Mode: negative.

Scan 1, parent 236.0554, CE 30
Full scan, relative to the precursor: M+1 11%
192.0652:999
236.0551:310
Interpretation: Ion C11H10NO5-, likely [M-H]- of C11H11NO5; structure open. (p = 0.99). RT = 310 s.
Annotated peaks: 192.0652 C10H10NO3- (loss of CO2) | 236.0551 C11H10NO5- precursor

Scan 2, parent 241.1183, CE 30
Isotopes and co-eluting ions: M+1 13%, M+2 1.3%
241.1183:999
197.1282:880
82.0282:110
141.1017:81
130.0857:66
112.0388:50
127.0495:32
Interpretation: Ion C11H17N2O4-, likely [M-H]- of C11H18N2O4; structure open. Class: Carboxylic acids and derivatives. (p = 1.00). RT = 326 s.
Candidates for C11H18N2O4 [M-H]-, with the chance of each: Pyroglutamylleucine, CC(C)CC(NC(=O)C1CCC(=O)N1)C(=O)O (0.41) | PyroglutamylIsoleucine, CCC(C)C(NC(=O)C1CCC(=O)N1)C(=O)O (0.28) | 2-[(5-oxopyrrolidine-2-carbonyl)amino]hexanoic acid, CCCCC(NC(=O)C1CCC(=O)N1)C(=O)O (0.05) | not listed (0.26)
Annotated peaks: 82.0282 C4H4NO- (loss of C7H13NO3) | 112.0388 C5H6NO2- (loss of C6H11NO2) | 130.0857 C6H12NO2- (loss of C5H5NO2) | 141.1017 C7H13N2O- (loss of C4H4O3) | 197.1282 C10H17N2O2- (loss of CO2) | 241.1183 C11H17N2O4- precursor

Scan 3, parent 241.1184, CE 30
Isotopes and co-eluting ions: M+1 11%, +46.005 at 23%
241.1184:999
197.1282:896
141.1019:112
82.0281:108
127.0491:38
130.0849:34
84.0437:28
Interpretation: Ion formula C11H17N2O4-; adduct and structure open. Class: Carboxylic acids and derivatives. (p = 1.00). RT = 346 s.
Annotated peaks: 82.0281 C4H4NO- (loss of C7H13NO3) | 127.0491 C5H7N2O2- (loss of C6H10O2) | 141.1019 C7H13N2O- (loss of C4H4O3) | 197.1282 C10H17N2O2- (loss of CO2) | 241.1184 C11H17N2O4- precursor

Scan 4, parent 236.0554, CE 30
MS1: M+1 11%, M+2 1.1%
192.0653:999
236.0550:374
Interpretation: Ion C11H10NO5-, likely [M-H]- of C11H11NO5; structure open. (p = 0.85). RT = 316 s.
Annotated peaks: 192.0653 C10H10NO3- (loss of CO2) | 236.0550 C11H10NO5- precursor

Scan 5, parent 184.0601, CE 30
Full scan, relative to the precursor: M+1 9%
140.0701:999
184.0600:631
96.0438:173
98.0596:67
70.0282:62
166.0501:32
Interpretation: Ion C8H10NO4-, likely [M-H]- of C8H11NO4; structure open. (p = 0.98). RT = 311 s.
Annotated peaks: 70.0282 C3H4NO- (loss of C5H6O3) | 96.0438 C5H6NO- (loss of C3H4O3) | 98.0596 C5H8NO- (loss of C3H2O3) | 140.0701 C7H10NO2- (loss of CO2) | 184.0600 C8H10NO4- precursor

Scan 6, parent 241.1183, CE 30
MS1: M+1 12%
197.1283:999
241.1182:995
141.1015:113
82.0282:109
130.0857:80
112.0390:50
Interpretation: Ion formula C11H17N2O4-; adduct and structure open. Class: Carboxylic acids and derivatives. (p = 1.00). RT = 343 s.
Annotated peaks: 82.0282 C4H4NO- (loss of C7H13NO3) | 112.0390 C5H6NO2- (loss of C6H11NO2) | 130.0857 C6H12NO2- (loss of C5H5NO2) | 141.1015 C7H13N2O- (loss of C4H4O3) | 197.1283 C10H17N2O2- (loss of CO2) | 241.1182 C11H17N2O4- precursor

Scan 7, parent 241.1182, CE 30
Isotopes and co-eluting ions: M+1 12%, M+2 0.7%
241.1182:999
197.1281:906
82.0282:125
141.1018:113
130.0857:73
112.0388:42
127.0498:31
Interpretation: Ion formula C11H17N2O4-; adduct and structure open. Class: Carboxylic acids and derivatives. (p = 1.00). RT = 322 s.
Annotated peaks: 82.0282 C4H4NO- (loss of C7H13NO3) | 112.0388 C5H6NO2- (loss of C6H11NO2) | 130.0857 C6H12NO2- (loss of C5H5NO2) | 141.1018 C7H13N2O- (loss of C4H4O3) | 197.1281 C10H17N2O2- (loss of CO2) | 241.1182 C11H17N2O4- precursor

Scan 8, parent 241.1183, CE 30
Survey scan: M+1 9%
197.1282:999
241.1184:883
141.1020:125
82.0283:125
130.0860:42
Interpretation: Ion C11H17N2O4-, likely [M-H]- of C11H18N2O4; structure open. Class: Carboxylic acids and derivatives. (p = 1.00). RT = 316 s.
Candidates for C11H18N2O4 [M-H]-, with the chance of each: Pyroglutamylleucine, CC(C)CC(NC(=O)C1CCC(=O)N1)C(=O)O (0.41) | PyroglutamylIsoleucine, CCC(C)C(NC(=O)C1CCC(=O)N1)C(=O)O (0.28) | 2-[(5-oxopyrrolidine-2-carbonyl)amino]hexanoic acid, CCCCC(NC(=O)C1CCC(=O)N1)C(=O)O (0.05) | not listed (0.26)
Annotated peaks: 82.0283 C4H4NO- (loss of C7H13NO3) | 130.0860 C6H12NO2- (loss of C5H5NO2) | 141.1020 C7H13N2O- (loss of C4H4O3) | 197.1282 C10H17N2O2- (loss of CO2) | 241.1184 C11H17N2O4- precursor

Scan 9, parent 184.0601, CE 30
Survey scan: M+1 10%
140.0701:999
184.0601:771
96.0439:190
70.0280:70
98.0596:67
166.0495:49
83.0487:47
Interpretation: Ion C8H10NO4-, likely [M-H]- of C8H11NO4; structure open. (p = 0.98). RT = 317 s.
Annotated peaks: 83.0487 C5H7O- (loss of C3H3NO3) | 96.0439 C5H6NO- (loss of C3H4O3) | 98.0596 C5H8NO- (loss of C3H2O3) | 140.0701 C7H10NO2- (loss of CO2) | 166.0495 C8H8NO3- (loss of H2O) | 184.0601 C8H10NO4- precursor

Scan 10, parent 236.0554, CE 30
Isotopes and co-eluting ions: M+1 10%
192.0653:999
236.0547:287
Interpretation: Ion C11H10NO5-, likely [M-H]- of C11H11NO5; structure open. (p = 0.85). RT = 325 s.
Annotated peaks: 192.0653 C10H10NO3- (loss of CO2) | 236.0547 C11H10NO5- precursor

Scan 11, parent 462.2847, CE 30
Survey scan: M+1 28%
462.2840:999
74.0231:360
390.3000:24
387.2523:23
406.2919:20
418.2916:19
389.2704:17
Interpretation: Ion C26H40NO6-, likely [M-H]- of C26H41NO6; structure open. Class: Steroids and steroid derivatives. (p = 0.96). RT = 322 s.
Candidates for C26H41NO6 [M-H]-, with the chance of each: CC(CCC(=O)NCC(=O)O)C1CCC2C3C(O)CC4CC(O)CCC4(C)C3CC(=O)C12C (in silico) (0.08) | Glyco-delta22-omega-muricholic acid, CC(C=CC(=O)NCC(=O)O)C1CCC2C3C(O)C(O)C4CC(O)CCC4(C)C3CCC12C (0.06) | not listed (0.86)
Annotated peaks: 74.0231 C2H4NO2- | 406.2919 C24H40NO4- (loss of C2O2) | 418.2916 C25H40NO4- (loss of CO2) | 462.2840 C26H40NO6- precursor

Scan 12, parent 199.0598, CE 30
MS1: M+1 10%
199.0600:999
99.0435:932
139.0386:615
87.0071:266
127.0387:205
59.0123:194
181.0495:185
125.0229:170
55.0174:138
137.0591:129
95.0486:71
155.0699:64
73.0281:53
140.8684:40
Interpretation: The ion is best explained as C9H11O5-. RT = 309 s.
Annotated peaks: 55.0174 C3H3O- (loss of C6H8O4) | 59.0123 C2H3O2- (loss of C7H8O3) | 73.0281 C3H5O2- (loss of C6H6O3) | 87.0071 C3H3O3- (loss of C6H8O2) | 95.0486 C6H7O- (loss of C3H4O4) | 99.0435 C5H7O2- (loss of C4H4O3) | 125.0229 C6H5O3- (loss of C3H6O2) | 127.0387 C6H7O3- (loss of C3H4O2) | 137.0591 C8H9O2- (loss of CH2O3) | 139.0386 C7H7O3- (loss of C2H4O2) | 155.0699 C8H11O3- (loss of CO2) | 181.0495 C9H9O4- (loss of H2O) | 199.0600 C9H11O5- precursor

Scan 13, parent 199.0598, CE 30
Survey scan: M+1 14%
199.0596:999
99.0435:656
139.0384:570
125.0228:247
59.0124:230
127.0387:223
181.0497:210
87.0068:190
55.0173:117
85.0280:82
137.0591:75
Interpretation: Formula only (level 4): ion C9H11O5-; adduct uncertain. RT = 312 s.
Annotated peaks: 59.0124 C2H3O2- (loss of C7H8O3) | 85.0280 C4H5O2- (loss of C5H6O3) | 99.0435 C5H7O2- (loss of C4H4O3) | 125.0228 C6H5O3- (loss of C3H6O2) | 127.0387 C6H7O3- (loss of C3H4O2) | 137.0591 C8H9O2- (loss of CH2O3) | 139.0384 C7H7O3- (loss of C2H4O2) | 181.0497 C9H9O4- (loss of H2O) | 199.0596 C9H11O5- precursor

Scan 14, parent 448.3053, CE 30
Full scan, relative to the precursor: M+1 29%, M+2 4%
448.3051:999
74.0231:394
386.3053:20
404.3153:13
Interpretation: Ion formula C26H42NO5-; adduct and structure open. Class: Steroids and steroid derivatives. Possibly formed in the source. (p = 1.00). RT = 312 s.
Annotated peaks: 74.0231 C2H4NO2- | 448.3051 C26H42NO5- precursor

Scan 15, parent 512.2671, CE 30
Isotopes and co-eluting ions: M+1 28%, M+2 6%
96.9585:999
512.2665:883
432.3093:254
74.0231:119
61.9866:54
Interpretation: Best structure, with high confidence: Sulfoglycolithocholic acid, CC(CCC(=O)NCC(=O)O)C1CCC2C3CCC4CC(OS(=O)(=O)O)CCC4(C)C3CCC12C (C26H43NO7S, [M-H]-). Class: Steroids and steroid derivatives. (p = 0.92). RT = 315 s.
Candidates for C26H43NO7S [M-H]-, with the chance of each: Sulfoglycolithocholic acid, CC(CCC(=O)NCC(=O)O)C1CCC2C3CCC4CC(OS(=O)(=O)O)CCC4(C)C3CCC12C (0.92) | not listed (0.08)
Annotated peaks: 74.0231 C2H4NO2- glycinate | 96.9585 HO4S- hydrogen sulfate | 432.3093 C26H42NO4- (loss of SO3) | 512.2665 C26H42NO7S- precursor

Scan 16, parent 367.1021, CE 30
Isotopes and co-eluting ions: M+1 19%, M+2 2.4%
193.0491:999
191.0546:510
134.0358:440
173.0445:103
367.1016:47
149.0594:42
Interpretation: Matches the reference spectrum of 3-O-Feruloylquinic acid. Formula C17H20O9, ion [M-H]-, structure COc1cc(C=CC(=O)OC2CC(O)(C(=O)O)CC(O)C2O)ccc1O. Compound class: Organic oxygen compounds / Organooxygen compounds. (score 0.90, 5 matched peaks). RT = 346 s.
Annotated peaks: 134.0358 C8H6O2-• | 149.0594 C9H9O2- (piece *C=Cc1ccc(O)c(OC)c1) | 173.0445 C7H9O5- (piece *C1CC(O)(C(=O)O)CC(O)C1O) | 191.0546 C7H11O6- quinate | 193.0491 C10H9O4- (piece *OC(=O)C=Cc1ccc(O)c(OC)c1) | 367.1016 C17H19O9- precursor

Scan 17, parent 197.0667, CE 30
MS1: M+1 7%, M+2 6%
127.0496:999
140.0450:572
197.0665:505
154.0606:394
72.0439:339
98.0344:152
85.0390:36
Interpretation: Neutral formula C7H10N4O3 ([M-H]-); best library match 5-Acetylamino-6-amino-3-methyluracil, SMILES CC(=O)Nc1c(N)[nH]c(=O)n(C)c1=O. (Organic nitrogen compounds / Organonitrogen compounds). RT = 343 s.
Annotated peaks: 72.0439 C3H6NO- (loss of C4H3N3O2) | 85.0390 C3H5N2O- (loss of C4H4N2O2) | 98.0344 C3H4N3O- (loss of C4H5NO2) | 127.0496 C5H7N2O2- (loss of C2H2N2O) | 140.0450 C5H6N3O2- (piece *c1c(N)[nH]c(=O)n(C)c1=O) | 154.0606 C6H8N3O2- (loss of HNCO) | 197.0665 C7H9N4O3- precursor

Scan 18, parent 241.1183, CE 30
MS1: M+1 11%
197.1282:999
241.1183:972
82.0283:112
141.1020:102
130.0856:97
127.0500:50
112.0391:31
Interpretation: Ion C11H17N2O4-, likely [M-H]- of C11H18N2O4; structure open. Class: Carboxylic acids and derivatives. (p = 1.00). RT = 329 s.
Candidates for C11H18N2O4 [M-H]-, with the chance of each: Pyroglutamylleucine, CC(C)CC(NC(=O)C1CCC(=O)N1)C(=O)O (0.41) | PyroglutamylIsoleucine, CCC(C)C(NC(=O)C1CCC(=O)N1)C(=O)O (0.28) | 2-[(5-oxopyrrolidine-2-carbonyl)amino]hexanoic acid, CCCCC(NC(=O)C1CCC(=O)N1)C(=O)O (0.05) | not listed (0.26)
Annotated peaks: 82.0283 C4H4NO- (loss of C7H13NO3) | 127.0500 C5H7N2O2- (loss of C6H10O2) | 130.0856 C6H12NO2- (loss of C5H5NO2) | 141.1020 C7H13N2O- (loss of C4H4O3) | 197.1282 C10H17N2O2- (loss of CO2) | 241.1183 C11H17N2O4- precursor

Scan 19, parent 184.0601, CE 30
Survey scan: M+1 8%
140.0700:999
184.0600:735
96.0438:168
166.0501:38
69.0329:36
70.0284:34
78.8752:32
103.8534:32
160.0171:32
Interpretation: Ion C8H10NO4-, likely [M-H]- of C8H11NO4; structure open. (p = 0.97). RT = 320 s.
Annotated peaks: 96.0438 C5H6NO- (loss of C3H4O3) | 140.0700 C7H10NO2- (loss of CO2) | 184.0600 C8H10NO4- precursor

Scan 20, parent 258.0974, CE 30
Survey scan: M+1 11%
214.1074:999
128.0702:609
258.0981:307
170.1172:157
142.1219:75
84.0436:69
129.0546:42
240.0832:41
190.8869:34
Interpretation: Tentative composition C11H16NO6-. (p = 0.52). RT = 308 s.
Candidates for C11H17NO6 [M-H]-, with the chance of each: 2-(oxane-2-carbonylamino)pentanedioic acid, O=C(O)CCC(NC(=O)C1CCCCO1)C(=O)O (0.05) | O=C(O)CCC(C(=O)O)N1CCCCC1C(=O)O (in silico) (0.04) | 2-[(2-methyloxolane-2-carbonyl)amino]pentanedioic acid, CC1(C(=O)NC(CCC(=O)O)C(=O)O)CCCO1 (0.04) | not listed (0.87)
Annotated peaks: 128.0702 C6H10NO2- (loss of C5H6O4) | 129.0546 C6H9O3- (loss of C5H7NO3) | 142.1219 C8H16NO- (loss of C3O5) | 170.1172 C9H16NO2- (loss of C2O4) | 214.1074 C10H16NO4- (loss of CO2) | 258.0981 C11H16NO6- precursor

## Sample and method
Source: Homo sapiens
MS platform: Thermo Q Exactive Plus Orbitrap
Study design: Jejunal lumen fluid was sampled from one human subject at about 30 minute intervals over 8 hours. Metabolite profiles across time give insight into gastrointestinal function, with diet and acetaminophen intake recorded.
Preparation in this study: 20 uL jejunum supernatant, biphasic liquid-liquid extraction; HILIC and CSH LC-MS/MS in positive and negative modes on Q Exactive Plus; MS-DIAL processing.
Sample: time: time point 15; material: jejunum lumen supernatant; method: HILIC, negative mode; factor: Time point 15
Study: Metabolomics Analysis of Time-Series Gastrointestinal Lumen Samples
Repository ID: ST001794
